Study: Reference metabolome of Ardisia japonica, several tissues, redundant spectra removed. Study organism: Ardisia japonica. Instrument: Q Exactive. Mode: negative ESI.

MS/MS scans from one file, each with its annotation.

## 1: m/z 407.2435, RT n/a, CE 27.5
407.245   13 precursor
392.220   10
351.213   9
350.209   100 C20H30O5-•
349.202   19 C20H29O5- (C3H6O lost)
167.035   11 C8H7O4-
152.996   14
139.040   3
78.959   9
Call: The ion is C23H35O6-. (p = 0.97)

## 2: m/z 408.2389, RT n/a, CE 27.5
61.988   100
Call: The ion is C22H34NO6-. (p = 0.93)

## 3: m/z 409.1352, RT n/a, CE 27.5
409.134   100 precursor
391.124   3
367.160   6
363.166   3
349.187   11
349.053   2
327.072   11 C14H15O9- (C2H10O3 lost)
267.071   3
249.062   10 C9H13O8-
234.017   3
233.103   7 C10H17O6-
207.030   3
193.013   3
192.007   7
161.045   5 C6H9O5-
159.066   46 C7H11O4-
125.024   2
119.035   3
115.076   15 C6H11O2-
113.024   16 C5H5O3-
101.024   9 C4H5O3-
99.009   9 C4H3O3-
97.066   62 C6H9O-
95.050   12 C6H7O-
95.014   4 C5H3O2-
89.024   8 C3H5O3-
87.009   5 C3H3O3-
85.029   17 C4H5O2-
84.951   4
80.917   4
75.009   12 C2H3O3-
73.030   5 C3H5O2-
72.993   4 C2HO3-
71.014   20 C3H3O2-
61.988   5
59.014   75 C2H3O2-
Call: Ion C16H25O12-, likely [M-H]- of C16H26O12; structure open. (p = 0.97)

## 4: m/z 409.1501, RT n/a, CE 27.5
409.149   100 precursor
365.162   4 C19H25O7- (CO2 lost)
335.149   6 C18H23O6- (C2H2O3 lost)
321.172   3 C18H25O5- (C2O4 lost)
321.134   12 C17H21O6- (C3H4O3 lost)
319.156   4 C18H23O5- (C2H2O4 lost)
307.156   7 C17H23O5-
305.139   23 C17H21O5-
293.139   14 C16H21O5-
291.160   3 C17H23O4-
279.160   7 C16H23O4-
277.144   31 C16H21O4-
265.144   22 C15H21O4-
249.149   25 C15H21O3-
247.134   5 C15H19O3-
237.149   3 C14H21O3-
233.155   5 C15H21O2-
221.154   2 C14H21O2-
205.159   4 C14H21O-
203.144   7 C14H19O-
191.144   3 C13H19O-
175.149   6 C13H19-
164.047   3
152.011   4
151.004   3
150.032   6 C8H6O3-•
136.017   10 C7H4O3-•
124.017   4
123.009   3
122.038   4
105.019   51 C3H5O4-
89.024   3 C3H5O3-
75.009   6 C2H3O3-
72.993   3 C2HO3-
61.988   3
59.014   5 C2H3O2-
Call: Ion C20H25O9-, likely [M-H]- of C20H26O9; structure open. (p = 0.97)

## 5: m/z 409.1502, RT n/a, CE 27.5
409.150   100 precursor
365.161   3 C19H25O7- (CO2 lost)
352.227   4
335.150   5 C18H23O6- (C2H2O3 lost)
321.171   3 C18H25O5- (C2O4 lost)
321.134   16 C17H21O6- (C3H4O3 lost)
319.155   4 C18H23O5- (C2H2O4 lost)
307.154   5 C17H23O5-
305.139   21 C17H21O5-
293.139   15 C16H21O5-
291.160   2 C17H23O4-
279.160   5 C16H23O4-
277.145   34 C16H21O4-
265.144   21 C15H21O4-
251.165   2
249.149   22 C15H21O3-
247.133   3 C15H19O3-
237.150   3 C14H21O3-
233.155   6 C15H21O2-
221.155   4 C14H21O2-
205.159   3 C14H21O-
203.144   6 C14H19O-
191.145   2 C13H19O-
175.149   6 C13H19-
164.048   3
164.012   2
152.012   3
151.004   3
150.032   7 C8H6O3-•
136.017   8 C7H4O3-•
123.009   2
105.019   48 C3H5O4-
75.009   4 C2H3O3-
72.993   3 C2HO3-
61.988   6
59.014   3 C2H3O2-
Call: The ion is C20H25O9-. (p = 0.98)

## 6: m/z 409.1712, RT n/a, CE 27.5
409.172   53 precursor
349.186   15
327.072   4
263.077   12 C10H15O8-
247.117   7
247.059   18
221.066   41 C8H13O7-
179.056   38 C6H11O6-
161.045   39 C6H9O5-
159.030   7 C6H7O5-
143.035   7 C6H7O4-
131.035   10 C5H7O4-
125.024   7 C6H5O3-
119.035   22 C4H7O4-
113.024   41 C5H5O3-
101.024   70 C4H5O3-
99.009   8 C4H3O3-
97.030   3
95.014   6 C5H3O2-
89.024   49 C3H5O3-
87.009   7 C3H3O3-
85.029   34 C4H5O2-
83.014   10 C4H3O2-
73.029   23 C3H5O2-
71.014   90 C3H3O2-
61.988   9
59.014   100 C2H3O2-
57.034   3
55.019   4
Call: The ion is C17H29O11-. (p = 1.00)

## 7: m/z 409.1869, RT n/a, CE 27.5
409.187   13 precursor
247.134   7 C15H19O3-
229.123   6 C15H17O2-
205.087   23 C12H13O3-
190.063   5
179.056   17 C6H11O6-
176.048   7
161.045   6 C6H9O5-
161.024   19 C9H5O3-
143.035   6 C6H7O4-
131.035   4 C5H7O4-
125.024   12 C6H5O3-
119.035   27 C4H7O4-
113.025   21 C5H5O3-
101.024   25 C4H5O3-
95.014   4 C5H3O2-
89.024   71 C3H5O3-
85.029   8 C4H5O2-
83.014   4 C4H3O2-
71.014   58 C3H3O2-
61.988   3
59.014   100 C2H3O2-
Call: Ion C21H29O8-, likely [M-H]- of C21H30O8; structure open. (p = 0.95)

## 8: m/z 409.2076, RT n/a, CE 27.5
349.186   9 C16H29O8- (C2H4O2 lost)
161.045   6 C6H9O5-
119.035   4
113.024   4 C5H5O3-
101.024   6 C4H5O3-
89.024   7 C3H5O3-
71.014   8 C3H3O2-
59.014   100 C2H3O2-
Call: The ion is C18H33O10-. (p = 0.99)

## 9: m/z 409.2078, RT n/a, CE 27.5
409.204   3 precursor
349.187   32
305.161   11
179.056   10 C6H11O6-
161.045   10 C6H9O5-
119.035   9 C4H7O4-
113.025   10 C5H5O3-
101.024   19 C4H5O3-
89.024   24 C3H5O3-
85.029   8
73.029   5
71.014   24 C3H3O2-
61.988   13
59.014   100 C2H3O2-
Call: Level 3: related to the [M+CH3COO]- ion of 2-(hydroxymethyl)-6-(6-hydroxy-6-methyl-3-propan-2-ylcyclohex-3-en-1-yl)oxyoxane-3,4,5-triol, CC(C)C1=CCC(C)(O)C(OC2OC(CO)C(O)C(O)C2O)C1, with +H2O (+18.0106 Da). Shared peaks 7, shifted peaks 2. That gives C18H33O10-. The link is tentative.

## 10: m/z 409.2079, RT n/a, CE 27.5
350.191   7
349.186   94 C16H29O8- (C2H4O2 lost)
187.134   8 C10H19O3-
179.055   9 C6H11O6-
161.045   23 C6H9O5-
159.030   3
143.035   4 C6H7O4-
119.035   19 C4H7O4-
113.024   21 C5H5O3-
101.024   40 C4H5O3-
99.009   4
95.014   4
89.024   41 C3H5O3-
85.029   17 C4H5O2-
83.014   5 C4H3O2-
73.029   10 C3H5O2-
71.014   47 C3H3O2-
59.014   100 C2H3O2-
Call: The ion is C18H33O10-. (p = 0.99)

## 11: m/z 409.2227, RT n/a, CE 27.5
409.222   38 precursor
377.198   18 C21H29O6- (CH4O lost)
359.186   21 C21H27O5- (CH6O2 lost)
352.225   6
349.202   44 C20H29O5- (C2H4O2 lost)
333.207   7 C20H29O4- (C2H4O3 lost)
331.192   36 C20H27O4- (C2H6O3 lost)
315.196   12 C20H27O3- (C2H6O4 lost)
293.212   5 C18H29O3-
293.176   5 C17H25O4-
287.201   20 C19H27O2-
281.136   6
280.132   72 C15H20O5-•
280.102   6
279.123   13 C15H19O5-
267.123   11 C14H19O5-
259.207   12 C18H27O-
253.144   100 C14H21O4-
252.135   13
251.129   84 C14H19O4-
225.150   5 C13H21O3-
223.134   9 C13H19O3-
197.155   5 C12H21O2-
191.145   7 C13H19O-
169.160   9 C11H21O-
167.144   19 C11H19O-
166.999   10
152.995   15
151.040   19 C8H7O3-
139.004   90
137.995   7
137.061   7 C8H9O2-
125.996   7
123.009   10
111.009   13 C5H3O3-
78.959   8
Call: The ion is C22H33O7-. (p = 0.91)

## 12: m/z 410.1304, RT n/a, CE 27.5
350.190   3
264.153   42
263.150   48 C12H23O6-
162.049   4
161.046   16 C6H9O5-
114.028   3
113.024   13 C5H5O3-
102.028   9
101.024   44 C4H5O3-
99.009   5 C4H3O3-
89.024   8 C3H5O3-
86.033   4
85.029   20 C4H5O2-
83.014   13 C4H3O2-
73.029   21 C3H5O2-
72.017   4
71.014   35 C3H3O2-
61.988   100
60.017   4
59.014   54 C2H3O2-
57.035   4
55.019   4
Call: Best ion formula, uncertain: C15H24NO12-. (p = 0.83)

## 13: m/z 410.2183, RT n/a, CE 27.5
395.230   7
353.218   45
352.213   23 C19H30NO5- (C2H2O2 lost)
351.212   9
61.988   100
Call: The ion is C21H32NO7-. (p = 0.95)

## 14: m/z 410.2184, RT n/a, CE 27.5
282.178   4
281.176   43 C16H25O4-
219.175   8 C15H23O-
78.011   4
61.988   100
Call: Best ion formula, uncertain: C21H32NO7-. (p = 0.87)

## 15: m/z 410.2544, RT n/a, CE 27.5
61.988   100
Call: The ion is C22H36NO6-. (p = 0.95)

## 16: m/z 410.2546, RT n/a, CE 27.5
367.249   5 C21H35O5- (HNCO lost)
322.137   3
306.142   5
294.144   4
278.149   10
266.149   4
250.153   6
105.019   12 C3H5O4-
61.988   100
Call: The ion is C22H36NO6-. (p = 0.91)

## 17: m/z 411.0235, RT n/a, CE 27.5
411.024   54 precursor
241.002   60 C6H9O8S-
169.014   21 C7H5O5-
138.971   10 C2H3O5S-
125.024   14 C6H5O3-
96.960   100 HO4S-
80.965   3
79.957   4
Call: The ion is C13H15O13S-. (p = 1.00)

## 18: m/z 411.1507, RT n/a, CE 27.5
365.182   4
189.077   34 C8H13O5-
161.046   6 C6H9O5-
129.056   16 C6H9O3-
119.035   7 C4H7O4-
113.061   19 C6H9O2-
113.024   16 C5H5O3-
101.061   3
101.024   10 C4H5O3-
89.024   9 C3H5O3-
87.045   40 C4H7O2-
87.009   16 C3H3O3-
85.066   100 C5H9O-
85.029   5 C4H5O2-
73.029   4 C3H5O2-
71.014   14 C3H3O2-
61.988   8
59.014   66 C2H3O2-
Call: Best ion formula, uncertain: C16H27O12-. (p = 0.82)
